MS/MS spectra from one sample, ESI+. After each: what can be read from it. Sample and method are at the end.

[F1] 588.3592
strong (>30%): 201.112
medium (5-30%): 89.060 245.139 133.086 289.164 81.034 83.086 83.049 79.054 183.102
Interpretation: C26H54NO13+; most likely C26H50O13 as [M+NH4]+. No structure assigned. Estimated probability 0.96. Eluted at 3.8 min.
Candidates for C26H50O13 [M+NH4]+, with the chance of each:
- O=C(CCCCCCC(=O)OCCOCCOCCOCCOCCO)OCCOCCOCCOCCO (in silico), p=19%
- not listed, p=81%
Peaks:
- m/z 79.054 C6H7+
- m/z 81.034 C5H5O+
- m/z 83.049 C5H7O+
- m/z 83.086 C6H11+
- m/z 89.060 C4H9O2+
- m/z 183.102 C10H15O3+
- m/z 201.112 C10H17O4+
- m/z 245.139 C12H21O5+
- m/z 289.164 C14H25O6+

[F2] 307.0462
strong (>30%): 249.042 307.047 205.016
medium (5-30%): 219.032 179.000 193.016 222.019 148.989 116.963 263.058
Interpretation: Unknown. Eluted at 0.9 min.

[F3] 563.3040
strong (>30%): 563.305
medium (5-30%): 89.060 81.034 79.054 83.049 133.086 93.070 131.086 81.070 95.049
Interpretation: C25H48NaO12+; most likely C25H48O12 as [M+Na]+. No structure assigned. This ion alone may not settle the call. Estimated probability 0.90. Eluted at 4.0 min.
Peaks:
- m/z 79.054 C6H7+
- m/z 81.034 C5H5O+
- m/z 81.070 C6H9+
- m/z 83.049 C5H7O+
- m/z 89.060 C4H9O2+
- m/z 93.070 C7H9+
- m/z 95.049 C6H7O+
- m/z 131.086 C10H11+
- m/z 563.305 C25H48NaO12+ (precursor)

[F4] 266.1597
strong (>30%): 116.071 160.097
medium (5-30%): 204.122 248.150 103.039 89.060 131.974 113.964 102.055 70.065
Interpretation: Composition C11H24NO6+; not identified further. Estimated probability 0.98. Eluted at 0.6 min.
Peaks:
- m/z 70.065 C4H8N+
- m/z 89.060 C4H9O2+
- m/z 102.055 C4H8NO2+
- m/z 103.039 C4H7O3+
- m/z 116.071 C5H10NO2+
- m/z 160.097 C7H14NO3+
- m/z 204.122 C9H18NO4+ (loss of C2H6O2)
- m/z 248.150 C11H22NO5+ (loss of H2O)

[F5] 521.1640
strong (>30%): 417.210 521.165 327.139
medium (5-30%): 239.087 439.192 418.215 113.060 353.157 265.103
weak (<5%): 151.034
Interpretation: Unassigned. Eluted at 2.1 min.

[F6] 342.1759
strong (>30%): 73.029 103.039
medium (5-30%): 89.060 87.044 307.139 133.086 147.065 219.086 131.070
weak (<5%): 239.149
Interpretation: C13H28NO9+; most likely C13H24O9 as [M+NH4]+. No structure assigned. Estimated probability 0.97. Eluted at 2.4 min.
Candidates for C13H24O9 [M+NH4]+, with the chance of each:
- O=COCCOCCOCCOCCOCCOCC(=O)O (in silico), p=9%
- O=COC(=O)COCCOCCOCCOCCOCCO (in silico), p=6%
- not listed, p=85%
Peaks:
- m/z 73.029 C3H5O2+
- m/z 87.044 C4H7O2+
- m/z 89.060 C4H9O2+
- m/z 103.039 C4H7O3+
- m/z 131.070 C6H11O3+
- m/z 147.065 C6H11O4+
- m/z 239.149 C10H23O6+
- m/z 307.139 C13H23O8+ (loss of H2O + NH3)

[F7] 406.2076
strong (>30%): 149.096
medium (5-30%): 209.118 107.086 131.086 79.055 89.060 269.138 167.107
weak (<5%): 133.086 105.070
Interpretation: C18H32NO9+; most likely C18H28O9 as [M+NH4]+. No structure assigned. Estimated probability 0.98. Eluted at 4.3 min.
Candidates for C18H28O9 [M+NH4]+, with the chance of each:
- CC(=O)OCC(OC(C)=O)C1(C)CCC(C(C)(COC(C)=O)OC(C)=O)O1, p=11%
- not listed, p=89%
Peaks:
- m/z 79.055 C6H7+
- m/z 89.060 C4H9O2+
- m/z 107.086 C8H11+
- m/z 131.086 C10H11+
- m/z 149.096 C10H13O+
- m/z 167.107 C10H15O2+
- m/z 209.118 C12H17O3+
- m/z 269.138 C14H21O5+

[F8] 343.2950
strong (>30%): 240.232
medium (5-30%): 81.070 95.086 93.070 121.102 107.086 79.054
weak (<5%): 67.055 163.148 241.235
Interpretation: Composition C19H39N2O3+; not identified further. Likely class: Carboxylic acids and derivatives. Estimated probability 1.00. Eluted at 5.0 min.
Peaks:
- m/z 67.055 C5H7+
- m/z 79.054 C6H7+
- m/z 81.070 C6H9+
- m/z 93.070 C7H9+
- m/z 95.086 C7H11+
- m/z 107.086 C8H11+
- m/z 121.102 C9H13+
- m/z 163.148 C12H19+
- m/z 240.232 C15H30NO+

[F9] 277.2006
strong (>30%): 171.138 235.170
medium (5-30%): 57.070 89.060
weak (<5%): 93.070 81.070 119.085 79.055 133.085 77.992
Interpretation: C14H29O5+; most likely C14H28O5 as [M+H]+. No structure assigned. Estimated probability 0.96. Eluted at 5.1 min.
Candidates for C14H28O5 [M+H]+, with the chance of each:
- 2-[2-(2-hydroxyethoxy)ethoxy]ethyl octanoate, CCCCCCCC(=O)OCCOCCOCCO, p=34%
- 2-[2-(2-hydroxyethoxy)ethoxy]ethyl 2-ethylhexanoate, CCCCC(CC)C(=O)OCCOCCOCCO, p=4%
- not listed, p=62%
Peaks:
- m/z 57.070 C4H9+
- m/z 79.055 C6H7+
- m/z 81.070 C6H9+
- m/z 89.060 C4H9O2+
- m/z 93.070 C7H9+
- m/z 119.085 C9H11+
- m/z 171.138 C10H19O2+

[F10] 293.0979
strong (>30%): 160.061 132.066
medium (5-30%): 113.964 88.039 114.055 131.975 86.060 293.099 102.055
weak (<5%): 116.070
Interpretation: [M+H]+ of EDTA (C10H16N2O8); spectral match. O=C(O)CN(CCN(CC(=O)O)CC(=O)O)CC(=O)O. Eluted at 0.3 min.
Peaks:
- m/z 86.060 C4H8NO+
- m/z 88.039 C3H6NO2+
- m/z 102.055 C4H8NO2+
- m/z 114.055 C5H8NO2+
- m/z 132.066 C5H10NO3+
- m/z 160.061 C6H10NO4+
- m/z 293.099 C10H17N2O8+ (precursor)

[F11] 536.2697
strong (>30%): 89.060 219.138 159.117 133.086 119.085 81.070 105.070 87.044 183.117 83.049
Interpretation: C24H42NO12+; most likely C24H38O12 as [M+NH4]+. No structure assigned. Estimated probability 0.93. Eluted at 4.9 min.
Peaks:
- m/z 81.070 C6H9+
- m/z 83.049 C5H7O+
- m/z 87.044 C4H7O2+
- m/z 89.060 C4H9O2+
- m/z 105.070 C8H9+
- m/z 119.085 C9H11+
- m/z 159.117 C12H15+
- m/z 183.117 C14H15+
- m/z 219.138 C14H19O2+

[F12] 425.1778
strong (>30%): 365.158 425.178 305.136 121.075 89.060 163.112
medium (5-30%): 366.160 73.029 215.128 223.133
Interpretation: C19H30NaO9+; most likely C19H30O9 as [M+Na]+. No structure assigned. Estimated probability 0.98. Eluted at 4.3 min.
Peaks:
- m/z 73.029 C3H5O2+
- m/z 89.060 C4H9O2+
- m/z 163.112 C11H15O+
- m/z 215.128 C11H19O4+
- m/z 223.133 C13H19O3+
- m/z 305.136 C15H22NaO5+
- m/z 365.158 C17H26NaO7+ (loss of C2H4O2)
- m/z 425.178 C19H30NaO9+ (precursor)

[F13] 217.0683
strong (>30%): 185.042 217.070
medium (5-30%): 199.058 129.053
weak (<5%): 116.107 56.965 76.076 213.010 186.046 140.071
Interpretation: C7H14NaO6+; most likely C7H14O6 as [M+Na]+. No structure assigned. Estimated probability 0.95. Eluted at 0.4 min.
Peaks:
- m/z 129.053 C4H10NaO3+ (loss of C3H4O3)
- m/z 185.042 C6H10NaO5+ (loss of CH4O)
- m/z 199.058 C7H12NaO5+ (loss of H2O)
- m/z 217.070 C7H14NaO6+ (precursor)

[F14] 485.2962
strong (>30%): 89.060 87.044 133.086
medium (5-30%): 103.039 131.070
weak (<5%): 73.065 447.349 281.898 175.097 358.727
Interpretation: Composition C22H45O11+; not identified further. Estimated probability 0.97. Eluted at 2.9 min.
Peaks:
- m/z 87.044 C4H7O2+
- m/z 89.060 C4H9O2+
- m/z 103.039 C4H7O3+
- m/z 131.070 C6H11O3+

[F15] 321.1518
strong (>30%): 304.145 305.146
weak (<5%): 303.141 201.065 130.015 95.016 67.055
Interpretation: Unknown. Eluted at 1.2 min.

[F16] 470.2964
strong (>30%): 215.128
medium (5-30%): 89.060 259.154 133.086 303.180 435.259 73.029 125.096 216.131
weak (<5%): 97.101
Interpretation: C21H44NO10+; most likely C21H40O10 as [M+NH4]+. No structure assigned. Estimated probability 0.94. Eluted at 3.9 min.
Candidates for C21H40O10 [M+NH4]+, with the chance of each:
- O=C(O)CCCCCCCC(=O)OCCOCCOCCOCCOCCOCCO (in silico), p=19%
- not listed, p=81%
Peaks:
- m/z 73.029 C3H5O2+
- m/z 89.060 C4H9O2+
- m/z 97.101 C7H13+
- m/z 125.096 C8H13O+
- m/z 215.128 C11H19O4+
- m/z 435.259 C21H39O9+ (loss of H2O + NH3)

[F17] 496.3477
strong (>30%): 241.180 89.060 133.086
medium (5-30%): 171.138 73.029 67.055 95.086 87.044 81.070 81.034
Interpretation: C24H50NO9+; most likely C24H46O9 as [M+NH4]+. No structure assigned. Estimated probability 0.95. Eluted at 5.0 min.
Peaks:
- m/z 67.055 C5H7+
- m/z 73.029 C3H5O2+
- m/z 81.034 C5H5O+
- m/z 81.070 C6H9+
- m/z 87.044 C4H7O2+
- m/z 89.060 C4H9O2+
- m/z 95.086 C7H11+
- m/z 171.138 C10H19O2+
- m/z 241.180 C14H25O3+

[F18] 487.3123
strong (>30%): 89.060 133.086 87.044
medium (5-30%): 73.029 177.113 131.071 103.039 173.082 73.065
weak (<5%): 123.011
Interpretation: C22H47O11+; most likely C22H46O11 as [M+H]+. No structure assigned. Likely class: Organooxygen compounds. Estimated probability 0.90. Eluted at 3.2 min.
Peaks:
- m/z 73.029 C3H5O2+
- m/z 73.065 C4H9O+
- m/z 87.044 C4H7O2+
- m/z 89.060 C4H9O2+
- m/z 103.039 C4H7O3+
- m/z 131.071 C6H11O3+
- m/z 173.082 C8H13O4+

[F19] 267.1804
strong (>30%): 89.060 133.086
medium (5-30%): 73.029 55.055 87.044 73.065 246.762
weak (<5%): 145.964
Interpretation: C12H27O6+; most likely C12H26O6 as [M+H]+. No structure assigned. Likely class: Organooxygen compounds. Estimated probability 0.90. Eluted at 2.5 min.
Peaks:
- m/z 55.055 C4H7+
- m/z 73.029 C3H5O2+
- m/z 73.065 C4H9O+
- m/z 87.044 C4H7O2+
- m/z 89.060 C4H9O2+

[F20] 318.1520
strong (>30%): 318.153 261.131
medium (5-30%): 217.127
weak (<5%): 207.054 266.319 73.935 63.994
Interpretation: C12H25NNaO7+; most likely C12H25NO7 as [M+Na]+. No structure assigned. This ion alone may not settle the call. Estimated probability 0.93. Eluted at 1.3 min.
Peaks:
- m/z 261.131 C10H22NaO6+ (loss of C2H3NO)
- m/z 318.153 C12H25NNaO7+ (precursor)

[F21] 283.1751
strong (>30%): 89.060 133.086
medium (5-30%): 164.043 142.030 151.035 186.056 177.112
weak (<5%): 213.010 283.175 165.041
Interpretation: Composition C12H27O7+; not identified further. May be an in-source fragment. Estimated probability 0.91. Eluted at 2.8 min.
Peaks:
- m/z 89.060 C4H9O2+
- m/z 283.175 C12H27O7+ (precursor)

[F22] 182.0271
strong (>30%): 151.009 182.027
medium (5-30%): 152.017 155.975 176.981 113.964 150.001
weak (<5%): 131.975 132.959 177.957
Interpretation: C8H8NO2S+; most likely C8H7NO2S as [M+H]+. No structure assigned. Estimated probability 0.92. Eluted at 1.3 min.
Candidates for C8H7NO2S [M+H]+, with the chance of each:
- 2-methoxy-1,2-benzothiazol-3-one, COn1sc2ccccc2c1=O, p=34%
- 3-methoxy-1,3-benzothiazol-2-one, COn1c(=O)sc2ccccc21, p=12%
- COOc1nc2ccccc2s1 (in silico), p=3%
- not listed, p=51%
Peaks:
- m/z 113.964 C3NO2S+ (loss of C5H8)
- m/z 150.001 C7H4NOS+ (loss of CH4O)
- m/z 151.009 C7H5NOS+•
- m/z 152.017 C7H6NOS+ (loss of CH2O)
- m/z 182.027 C8H8NO2S+ (precursor)

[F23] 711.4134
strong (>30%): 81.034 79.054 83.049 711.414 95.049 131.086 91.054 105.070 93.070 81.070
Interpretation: C32H64NaO15+; most likely C32H64O15 as [M+Na]+. No structure assigned. This ion alone may not settle the call. Estimated probability 0.91. Eluted at 4.6 min.
Peaks:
- m/z 79.054 C6H7+
- m/z 81.034 C5H5O+
- m/z 81.070 C6H9+
- m/z 83.049 C5H7O+
- m/z 91.054 C7H7+
- m/z 93.070 C7H9+
- m/z 95.049 C6H7O+
- m/z 105.070 C8H9+
- m/z 131.086 C10H11+
- m/z 711.414 C32H64NaO15+ (precursor)

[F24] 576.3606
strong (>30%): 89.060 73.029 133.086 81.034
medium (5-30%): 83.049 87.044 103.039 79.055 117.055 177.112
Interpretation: C25H54NO13+; most likely C25H50O13 as [M+NH4]+. No structure assigned. Estimated probability 0.95. Eluted at 3.2 min.
Candidates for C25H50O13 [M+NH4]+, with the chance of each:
- CCOC(=O)CCOCCOCCOCCOCCOCCOCCOCCOCCOCCOCCO, p=34%
- CCOCCOCCOCCOCCOCCOCCOCCOCCOCCOCCOCC(=O)OC, p=6%
- not listed, p=60%
Peaks:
- m/z 73.029 C3H5O2+
- m/z 79.055 C6H7+
- m/z 81.034 C5H5O+
- m/z 83.049 C5H7O+
- m/z 87.044 C4H7O2+
- m/z 89.060 C4H9O2+
- m/z 103.039 C4H7O3+
- m/z 117.055 C5H9O3+

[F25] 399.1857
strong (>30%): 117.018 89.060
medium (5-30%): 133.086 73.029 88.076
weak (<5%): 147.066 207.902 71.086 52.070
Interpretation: C16H31O11+; most likely C16H30O11 as [M+H]+. No structure assigned. Likely class: Carboxylic acids and derivatives. Estimated probability 0.98. Eluted at 2.0 min.
Candidates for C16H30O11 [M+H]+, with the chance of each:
- O=C(O)C(=O)OCCOCCOCCOCCOCCOCCOCCO (in silico), p=13%
- O=C(OCCOCCOCCO)C(=O)OCCOCCOCCOCCO (in silico), p=5%
- not listed, p=82%
Peaks:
- m/z 71.086 C5H11+
- m/z 73.029 C3H5O2+
- m/z 89.060 C4H9O2+
- m/z 117.018 C4H5O4+
- m/z 147.066 C6H11O4+

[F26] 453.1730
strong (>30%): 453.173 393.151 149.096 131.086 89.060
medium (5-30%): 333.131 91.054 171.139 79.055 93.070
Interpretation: C20H30NaO10+; most likely C20H30O10 as [M+Na]+. No structure assigned. Estimated probability 0.91. Eluted at 4.8 min.
Candidates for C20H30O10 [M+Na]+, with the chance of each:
- CC(=O)OC(C)CC(CC(CC1CC(OC(C)=O)CC(=O)O1)OC(C)=O)OC(C)=O, p=24%
- CC(=O)OCC1C(COC(C)=O)C(COC(C)=O)C(COC(C)=O)C1COC(C)=O, p=8%
- not listed, p=68%
Peaks:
- m/z 79.055 C6H7+
- m/z 89.060 C4H9O2+
- m/z 91.054 C7H7+
- m/z 93.070 C7H9+
- m/z 131.086 C10H11+
- m/z 149.096 C10H13O+
- m/z 171.139 C10H19O2+
- m/z 333.131 C16H22NaO6+
- m/z 393.151 C18H26NaO8+ (loss of C2H4O2)
- m/z 453.173 C20H30NaO10+ (precursor)

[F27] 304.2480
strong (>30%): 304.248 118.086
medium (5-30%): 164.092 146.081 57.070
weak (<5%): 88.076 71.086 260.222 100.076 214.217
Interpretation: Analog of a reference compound (CCCCCCCCC(C)NC(C(=O)O)C(C)O); mass difference +44.0262, +C2H4O. (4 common, 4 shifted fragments) So [M+H]+ of C16H33NO4. The scaffold is a hypothesis. Eluted at 4.2 min.
Peaks:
- m/z 57.070 C4H9+
- m/z 71.086 C5H11+
- m/z 100.076 C5H10NO+
- m/z 118.086 C5H12NO2+
- m/z 146.081 C6H12NO3+
- m/z 164.092 C6H14NO4+
- m/z 214.217 C13H28NO+ (loss of C3H6O3)
- m/z 260.222 C14H30NO3+ (loss of C2H4O)
- m/z 304.248 C16H34NO4+ (precursor)

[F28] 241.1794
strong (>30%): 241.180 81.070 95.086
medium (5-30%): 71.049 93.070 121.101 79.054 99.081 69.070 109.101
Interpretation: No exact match. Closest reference: FA 18:1;O2 ([M+H-H2O]+ 297.2424), shifted by -56.0626 (-C4H8). 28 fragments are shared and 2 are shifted. That gives C14H25O3+. The link is tentative. Eluted at 4.8 min.
Peaks:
- m/z 69.070 C5H9+
- m/z 71.049 C4H7O+
- m/z 79.054 C6H7+
- m/z 81.070 C6H9+
- m/z 93.070 C7H9+
- m/z 95.086 C7H11+
- m/z 109.101 C8H13+
- m/z 121.101 C9H13+
- m/z 241.180 C14H25O3+ (precursor)

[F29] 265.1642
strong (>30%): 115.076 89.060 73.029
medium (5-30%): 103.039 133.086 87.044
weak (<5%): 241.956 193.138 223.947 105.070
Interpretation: Composition C12H25O6+; not identified further. Estimated probability 1.00. Eluted at 2.4 min.
Peaks:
- m/z 73.029 C3H5O2+
- m/z 87.044 C4H7O2+
- m/z 89.060 C4H9O2+
- m/z 103.039 C4H7O3+
- m/z 115.076 C6H11O2+

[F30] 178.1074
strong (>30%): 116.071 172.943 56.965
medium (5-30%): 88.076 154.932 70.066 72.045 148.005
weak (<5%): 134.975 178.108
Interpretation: C7H16NO4+; most likely C7H15NO4 as [M+H]+. No structure assigned. Estimated probability 0.99. Eluted at 0.4 min.
Candidates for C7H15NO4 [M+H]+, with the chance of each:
- O=CN(CCO)CCOCCO (in silico), p=17%
- not listed, p=83%
Peaks:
- m/z 70.066 C4H8N+
- m/z 72.045 C3H6NO+
- m/z 88.076 C4H10NO+ (loss of C3H6O3)
- m/z 116.071 C5H10NO2+ (loss of C2H6O2)
- m/z 178.108 C7H16NO4+ (precursor)

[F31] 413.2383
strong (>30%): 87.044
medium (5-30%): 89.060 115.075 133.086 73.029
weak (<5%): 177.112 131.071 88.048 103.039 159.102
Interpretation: C18H37O10+; most likely C18H36O10 as [M+H]+. No structure assigned. Estimated probability 0.97. Eluted at 3.0 min.
Candidates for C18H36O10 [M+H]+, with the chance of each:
- CC(=O)OCCOCCOCCOCCOCCOCCOCCOCCO (in silico), p=15%
- OCCOCCOCCOC=COCCOCCOCCOCCOCCO, p=8%
- COC(=O)CCOCCOCCOCCOCCOCCOCCOCCO, p=7%
- not listed, p=70%
Peaks:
- m/z 73.029 C3H5O2+
- m/z 87.044 C4H7O2+
- m/z 89.060 C4H9O2+
- m/z 115.075 C6H11O2+

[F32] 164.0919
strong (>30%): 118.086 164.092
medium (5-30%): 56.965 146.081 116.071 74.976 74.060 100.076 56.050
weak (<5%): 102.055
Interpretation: C6H14NO4+; most likely C6H13NO4 as [M+H]+. No structure assigned. Estimated probability 1.00. Eluted at 0.3 min.
Peaks:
- m/z 56.050 C3H6N+
- m/z 74.060 C3H8NO+ (loss of C3H6O3)
- m/z 100.076 C5H10NO+ (loss of CH2O2 + H2O)
- m/z 102.055 C4H8NO2+ (loss of C2H6O2)
- m/z 116.071 C5H10NO2+ (loss of CH4O2)
- m/z 118.086 C5H12NO2+ (loss of CH2O2)
- m/z 146.081 C6H12NO3+ (loss of H2O)
- m/z 164.092 C6H14NO4+ (precursor)

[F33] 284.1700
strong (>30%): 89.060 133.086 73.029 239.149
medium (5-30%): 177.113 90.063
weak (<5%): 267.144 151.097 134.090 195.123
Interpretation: C11H26NO7+; most likely C11H22O7 as [M+NH4]+. No structure assigned. Estimated probability 0.94. Eluted at 2.1 min.
Candidates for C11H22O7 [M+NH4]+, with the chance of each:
- O=COCCOCCOCCOCCOCCO (in silico), p=21%
- not listed, p=79%
Peaks:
- m/z 73.029 C3H5O2+
- m/z 89.060 C4H9O2+
- m/z 239.149 C10H23O6+ (loss of CH3NO)
- m/z 267.144 C11H23O7+ (loss of NH3)

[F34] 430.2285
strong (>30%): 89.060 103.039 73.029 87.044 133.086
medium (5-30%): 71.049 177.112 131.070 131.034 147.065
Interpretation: C17H36NO11+; most likely C17H32O11 as [M+NH4]+. No structure assigned. Estimated probability 0.87. Eluted at 2.9 min.
Peaks:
- m/z 71.049 C4H7O+
- m/z 73.029 C3H5O2+
- m/z 87.044 C4H7O2+
- m/z 89.060 C4H9O2+
- m/z 103.039 C4H7O3+
- m/z 131.034 C5H7O4+
- m/z 131.070 C6H11O3+
- m/z 147.065 C6H11O4+

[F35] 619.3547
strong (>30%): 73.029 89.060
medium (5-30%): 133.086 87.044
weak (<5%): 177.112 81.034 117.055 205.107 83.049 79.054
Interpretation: Composition C27H55O15+; not identified further. Likely class: Carboxylic acids and derivatives. Estimated probability 0.94. Eluted at 3.3 min.
Peaks:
- m/z 73.029 C3H5O2+
- m/z 87.044 C4H7O2+
- m/z 89.060 C4H9O2+

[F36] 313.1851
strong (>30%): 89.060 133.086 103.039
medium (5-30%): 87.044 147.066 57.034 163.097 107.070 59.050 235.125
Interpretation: C13H29O8+; most likely C13H28O8 as [M+H]+. No structure assigned. Estimated probability 0.92. Eluted at 1.4 min.
Peaks:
- m/z 57.034 C3H5O+
- m/z 59.050 C3H7O+
- m/z 87.044 C4H7O2+
- m/z 89.060 C4H9O2+
- m/z 103.039 C4H7O3+
- m/z 107.070 C4H11O3+
- m/z 147.066 C6H11O4+
- m/z 163.097 C7H15O4+

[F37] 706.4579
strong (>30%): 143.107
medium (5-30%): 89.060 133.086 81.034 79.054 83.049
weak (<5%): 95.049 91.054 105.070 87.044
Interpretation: C32H68NO15+; most likely C32H64O15 as [M+NH4]+. No structure assigned. Estimated probability 0.95. Eluted at 4.6 min.
Candidates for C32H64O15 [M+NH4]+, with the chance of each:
- CCCCCC(=O)OCCOCCOCCOCCOCCOCCOCCOCCOCCOCCOCCOCCOCCO (in silico), p=18%
- not listed, p=82%
Peaks:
- m/z 79.054 C6H7+
- m/z 81.034 C5H5O+
- m/z 83.049 C5H7O+
- m/z 89.060 C4H9O2+
- m/z 91.054 C7H7+
- m/z 95.049 C6H7O+
- m/z 143.107 C8H15O2+

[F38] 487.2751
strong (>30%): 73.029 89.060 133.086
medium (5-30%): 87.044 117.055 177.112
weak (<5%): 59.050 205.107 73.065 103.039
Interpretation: Best ion formula, uncertain: C21H43O12+. Estimated probability 0.54. Eluted at 3.1 min.
Candidates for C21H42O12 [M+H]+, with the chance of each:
- O=COCCOCCOCCOCCOCCOCCOCCOCCOCCOCCO (in silico), p=14%
- not listed, p=86%
Peaks:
- m/z 73.029 C3H5O2+
- m/z 87.044 C4H7O2+
- m/z 89.060 C4H9O2+
- m/z 117.055 C5H9O3+

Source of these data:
MS platform: Q Exactive
Run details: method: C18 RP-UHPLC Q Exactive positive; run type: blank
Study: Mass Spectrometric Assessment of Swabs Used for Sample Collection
Keywords: Swab, metabolomics, GNPS, feces
